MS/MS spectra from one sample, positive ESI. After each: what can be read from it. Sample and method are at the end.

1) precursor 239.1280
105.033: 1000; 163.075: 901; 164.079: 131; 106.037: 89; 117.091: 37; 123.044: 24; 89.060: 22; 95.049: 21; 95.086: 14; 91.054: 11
Ion C13H19O4+, likely [M+H]+ of C13H18O4; structure open. Class: Benzene and substituted derivatives. (p = 0.97). Observed at 258 s.
Peak assignments: 163.075 C10H11O2+ loss of C3H8O2; 105.033 C7H5O+ loss of C6H14O3

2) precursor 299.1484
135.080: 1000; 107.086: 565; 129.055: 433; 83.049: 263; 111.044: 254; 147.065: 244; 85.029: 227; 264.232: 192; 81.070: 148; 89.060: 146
Ion C15H23O6+, likely [M+H]+ of C15H22O6; structure open. (p = 0.93). Observed at 268 s.
Peak assignments: 147.065 C6H11O4+ loss of C9H12O2; 135.080 C9H11O+ loss of C6H12O5; 129.055 C6H9O3+ loss of C9H14O3; 111.044 C6H7O2+ loss of C9H16O4; 107.086 C8H11+ loss of C7H12O6; 89.060 C4H9O2+; 85.029 C4H5O2+; 83.049 C5H7O+; 81.070 C6H9+
Candidates for C15H22O6 [M+H]+, with the chance of each: Cc1ccc(C2OCC(O)C(C(O)C(O)CO)O2)cc1C: 8%; Cc1ccc(C2OC(CO)C(O)C(C(O)CO)O2)cc1C: 8%; Cc1ccc(C2OCC(O)C(C(O)C(O)CO)O2)c(C)c1: 6%; other: 78%

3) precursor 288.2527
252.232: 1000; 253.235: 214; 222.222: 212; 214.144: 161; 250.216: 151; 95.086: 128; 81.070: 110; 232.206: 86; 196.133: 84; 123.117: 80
Ion C16H34NO3+, likely [M+H]+ of C16H33NO3; structure open. (p = 0.97). Observed at 271 s.
Peak assignments: 252.232 C16H30NO+ loss of 2 H2O; 222.222 C15H28N+ loss of CH6O3; 95.086 C7H11+ loss of C9H23NO3; 81.070 C6H9+

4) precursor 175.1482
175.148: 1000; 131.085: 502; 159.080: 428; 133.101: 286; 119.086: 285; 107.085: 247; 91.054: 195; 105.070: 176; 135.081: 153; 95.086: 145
The ion is C13H19+. (p = 0.97). Observed at 275 s.
Peak assignments: 175.148 precursor; 133.101 C10H13+ loss of C3H6; 131.085 C10H11+ loss of C3H8; 119.086 C9H11+ loss of C4H8; 107.085 C8H11+ loss of C5H8; 105.070 C8H9+ loss of C5H10; 95.086 C7H11+ loss of C6H8; 91.054 C7H7+ loss of C6H12

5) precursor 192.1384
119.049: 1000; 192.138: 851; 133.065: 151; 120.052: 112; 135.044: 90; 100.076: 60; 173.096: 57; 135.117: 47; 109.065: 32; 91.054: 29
The ion is C12H18NO+. (p = 1.00). Observed at 264 s.
Peak assignments: 192.138 precursor; 133.065 C9H9O+ loss of C3H9N; 119.049 C8H7O+ loss of C4H11N; 100.076 C5H10NO+ loss of C7H8

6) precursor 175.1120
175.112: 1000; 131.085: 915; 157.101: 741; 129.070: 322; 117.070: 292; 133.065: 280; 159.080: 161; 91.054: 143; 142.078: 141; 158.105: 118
The ion is C12H15O+. (p = 1.00). Observed at 258 s.
Peak assignments: 175.112 precursor; 159.080 C11H11O+ loss of CH4; 157.101 C12H13+ loss of H2O; 142.078 C11H10+•; 133.065 C9H9O+ loss of C3H6; 131.085 C10H11+ loss of C2H4O; 129.070 C10H9+ loss of C2H6O; 117.070 C9H9+ loss of C3H6O; 91.054 C7H7+ loss of C5H8O

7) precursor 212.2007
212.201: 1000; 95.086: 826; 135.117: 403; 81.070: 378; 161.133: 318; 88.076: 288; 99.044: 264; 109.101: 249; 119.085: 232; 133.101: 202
The ion is C13H26NO+. (p = 0.91). Observed at 247 s.
Peak assignments: 212.201 precursor; 109.101 C8H13+ loss of C5H13NO; 95.086 C7H11+ loss of C6H15NO; 88.076 C4H10NO+ loss of C9H16; 81.070 C6H9+ loss of C7H17NO

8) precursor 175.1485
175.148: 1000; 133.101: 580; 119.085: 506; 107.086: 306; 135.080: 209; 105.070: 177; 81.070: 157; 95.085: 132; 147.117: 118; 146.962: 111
The ion is C13H19+. (p = 0.97). Observed at 245 s.
Peak assignments: 175.148 precursor; 147.117 C11H15+ loss of C2H4; 133.101 C10H13+ loss of C3H6; 119.085 C9H11+ loss of C4H8; 107.086 C8H11+ loss of C5H8; 105.070 C8H9+ loss of C5H10; 95.085 C7H11+ loss of C6H8; 81.070 C6H9+ loss of C7H10

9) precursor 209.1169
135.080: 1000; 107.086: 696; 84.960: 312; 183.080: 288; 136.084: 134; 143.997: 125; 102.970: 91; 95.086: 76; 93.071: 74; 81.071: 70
The ion is C12H17O3+. (p = 0.99). Observed at 255 s.
Peak assignments: 135.080 C9H11O+ loss of C3H6O2; 107.086 C8H11+ loss of C4H6O3; 95.086 C7H11+ loss of C5H6O3; 93.071 C7H9+ loss of C5H8O3; 81.071 C6H9+ loss of C6H8O3

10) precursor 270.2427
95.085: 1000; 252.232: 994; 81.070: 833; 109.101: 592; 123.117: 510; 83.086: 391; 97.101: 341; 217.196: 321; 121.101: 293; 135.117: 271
The ion is C16H32NO2+. (p = 0.98). Observed at 270 s.
Peak assignments: 252.232 C16H30NO+ loss of H2O; 217.196 C16H25+ loss of 2 H2O + NH3; 109.101 C8H13+ loss of C8H19NO2; 97.101 C7H13+ loss of C9H19NO2; 95.085 C7H11+ loss of C9H21NO2; 83.086 C6H11+ loss of C10H21NO2; 81.070 C6H9+ loss of C10H23NO2

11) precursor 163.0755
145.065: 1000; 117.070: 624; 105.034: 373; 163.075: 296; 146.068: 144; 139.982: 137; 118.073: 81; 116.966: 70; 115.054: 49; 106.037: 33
The ion is C10H11O2+. (p = 1.00). Observed at 248 s.
Peak assignments: 163.075 precursor; 145.065 C10H9O+ loss of H2O; 117.070 C9H9+ loss of CH2O2; 115.054 C9H7+ loss of CH4O2; 105.034 C7H5O+ loss of C3H6O

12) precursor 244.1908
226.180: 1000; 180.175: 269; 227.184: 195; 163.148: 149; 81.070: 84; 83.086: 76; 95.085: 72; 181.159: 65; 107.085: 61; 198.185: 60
Ion C13H26NO3+, likely [M+H]+ of C13H25NO3; structure open. Class: Fatty Acyls. (p = 0.97). Observed at 256 s.
Peak assignments: 226.180 C13H24NO2+ loss of H2O; 198.185 C12H24NO+ loss of CH2O2; 181.159 C12H21O+ loss of CH5NO2; 180.175 C12H22N+ loss of CH2O2 + H2O; 163.148 C12H19+ loss of CH7NO3; 107.085 C8H11+ loss of C5H15NO3; 95.085 C7H11+ loss of C6H15NO3; 83.086 C6H11+ loss of C7H15NO3; 81.070 C6H9+ loss of C7H17NO3
Candidates for C13H25NO3 [M+H]+, with the chance of each: 13-amino-13-oxotridecanoic acid, NC(=O)CCCCCCCCCCCC(=O)O (in silico): 21%; other: 79%

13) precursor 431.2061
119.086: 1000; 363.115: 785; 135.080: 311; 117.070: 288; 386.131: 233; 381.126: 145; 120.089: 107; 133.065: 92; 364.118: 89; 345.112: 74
The ion is C24H31O7+. (p = 0.99). Observed at 278 s.
Peak assignments: 135.080 C9H11O+; 133.065 C9H9O+; 119.086 C9H11+; 117.070 C9H9+

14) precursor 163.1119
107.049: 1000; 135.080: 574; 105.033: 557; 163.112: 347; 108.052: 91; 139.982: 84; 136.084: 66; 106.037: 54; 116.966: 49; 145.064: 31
The ion is C11H15O+. (p = 1.00). Observed at 261 s.
Peak assignments: 163.112 precursor; 135.080 C9H11O+ loss of C2H4; 107.049 C7H7O+ loss of C4H8; 105.033 C7H5O+ loss of C4H10
Candidates for C11H16O2 [M+H-H2O]+, with the chance of each: 1-(4-ethoxyphenyl)propan-1-ol, CCOc1ccc(C(O)CC)cc1: 18%; other: 82%

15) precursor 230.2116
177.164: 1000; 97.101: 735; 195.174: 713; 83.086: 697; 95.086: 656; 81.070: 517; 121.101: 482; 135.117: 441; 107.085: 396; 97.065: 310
The ion is C13H28NO2+. Class: Fatty Acyls. (p = 0.99). Observed at 259 s.
Peak assignments: 195.174 C13H23O+ loss of H2O + NH3; 177.164 C13H21+ loss of 2 H2O + NH3; 107.085 C8H11+ loss of C5H17NO2; 97.101 C7H13+ loss of C6H15NO2; 97.065 C6H9O+ loss of C7H19NO; 95.086 C7H11+ loss of C6H17NO2; 83.086 C6H11+ loss of C7H17NO2; 81.070 C6H9+ loss of C7H19NO2

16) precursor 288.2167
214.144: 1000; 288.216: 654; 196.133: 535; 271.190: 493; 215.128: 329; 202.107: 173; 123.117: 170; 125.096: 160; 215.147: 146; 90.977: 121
The ion is C15H30NO4+. (p = 0.99). Observed at 260 s.
Peak assignments: 288.216 precursor; 271.190 C15H27O4+ loss of NH3; 215.128 C11H19O4+ loss of C4H11N; 214.144 C11H20NO3+ loss of C4H10O; 202.107 C9H16NO4+ loss of C6H14; 125.096 C8H13O+ loss of C7H17NO3

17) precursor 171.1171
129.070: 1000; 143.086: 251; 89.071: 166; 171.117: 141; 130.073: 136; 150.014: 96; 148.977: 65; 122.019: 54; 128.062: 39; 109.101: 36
The ion is C13H15+. (p = 0.94). Observed at 241 s.
Peak assignments: 171.117 precursor; 143.086 C11H11+ loss of C2H4; 129.070 C10H9+ loss of C3H6

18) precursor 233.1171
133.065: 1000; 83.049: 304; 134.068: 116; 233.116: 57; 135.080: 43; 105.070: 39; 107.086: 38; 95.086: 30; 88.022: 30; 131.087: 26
The ion is C14H17O3+. (p = 0.99). Observed at 269 s.
Peak assignments: 233.116 precursor; 135.080 C9H11O+ loss of C5H6O2; 133.065 C9H9O+ loss of C5H8O2; 83.049 C5H7O+ loss of C9H10O2

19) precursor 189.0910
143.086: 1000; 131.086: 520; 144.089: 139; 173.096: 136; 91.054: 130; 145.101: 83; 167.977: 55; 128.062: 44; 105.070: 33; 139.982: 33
The ion is C12H13O2+. (p = 0.99). Observed at 256 s.
Peak assignments: 145.101 C11H13+ loss of CO2; 143.086 C11H11+ loss of CH2O2; 131.086 C10H11+ loss of C2H2O2; 91.054 C7H7+ loss of C5H6O2

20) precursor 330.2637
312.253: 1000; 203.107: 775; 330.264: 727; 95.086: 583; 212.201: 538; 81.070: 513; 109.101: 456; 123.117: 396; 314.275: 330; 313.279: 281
The ion is C18H36NO4+. (p = 1.00). Observed at 270 s.
Peak assignments: 330.264 precursor; 312.253 C18H34NO3+ loss of H2O; 212.201 C13H26NO+ loss of C5H10O3; 109.101 C8H13+; 95.086 C7H11+; 81.070 C6H9+

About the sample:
Listed for the study as a whole: Homo sapiens, Propionibacterium acnes
Instrument: Q Exactive
Preparation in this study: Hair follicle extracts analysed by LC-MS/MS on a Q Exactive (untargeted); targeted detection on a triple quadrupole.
Dataset: hair follicles propimycin detection
